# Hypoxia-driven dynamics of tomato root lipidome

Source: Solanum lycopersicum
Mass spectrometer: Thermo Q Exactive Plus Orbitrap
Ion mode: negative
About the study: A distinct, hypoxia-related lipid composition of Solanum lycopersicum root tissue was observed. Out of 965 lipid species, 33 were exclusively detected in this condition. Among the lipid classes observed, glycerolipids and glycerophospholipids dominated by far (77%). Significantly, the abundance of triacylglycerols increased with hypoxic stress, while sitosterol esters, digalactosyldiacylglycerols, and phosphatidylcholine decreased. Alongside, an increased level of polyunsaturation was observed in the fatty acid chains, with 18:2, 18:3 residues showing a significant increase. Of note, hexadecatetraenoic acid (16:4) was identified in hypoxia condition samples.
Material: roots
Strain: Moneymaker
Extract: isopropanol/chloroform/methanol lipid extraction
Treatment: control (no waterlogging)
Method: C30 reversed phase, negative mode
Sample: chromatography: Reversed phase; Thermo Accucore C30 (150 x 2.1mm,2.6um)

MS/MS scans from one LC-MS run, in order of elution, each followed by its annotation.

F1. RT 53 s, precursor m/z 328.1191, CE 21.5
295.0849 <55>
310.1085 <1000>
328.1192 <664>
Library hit: N-trans-Feruloyloctopamine; C18H19NO5; [M-H]-; COc1cc(C=CC(=O)NCC(O)c2ccc(O)cc2)ccc1O. Belongs to Phenylpropanoids and polyketides / Cinnamic acids and derivatives.
Fragment ions: m/z 310.1085 C18H16NO4- (H2O lost) | m/z 328.1192 C18H18NO5- precursor

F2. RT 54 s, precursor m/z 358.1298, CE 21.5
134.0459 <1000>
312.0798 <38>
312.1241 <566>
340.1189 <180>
Ion formula C19H20NO6-; adduct and structure open. This ion alone may not settle the call. Estimated probability 0.98.
Fragment ions: m/z 134.0459 C4H8NO4- | m/z 312.1241 C18H18NO4- (CH2O2 lost) | m/z 340.1189 C19H18NO5- (H2O lost)

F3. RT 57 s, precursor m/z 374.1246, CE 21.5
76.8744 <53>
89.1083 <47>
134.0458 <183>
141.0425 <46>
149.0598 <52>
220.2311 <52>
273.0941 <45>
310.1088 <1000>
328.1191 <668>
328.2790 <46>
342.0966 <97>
Ion formula C19H20NO7-; adduct and structure open. Estimated probability 0.96.
Fragment ions: m/z 134.0458 C4H8NO4- | m/z 149.0598 C9H9O2- | m/z 310.1088 C18H16NO4- (CH2O2 + H2O lost) | m/z 328.1191 C18H18NO5- (CH2O2 lost)
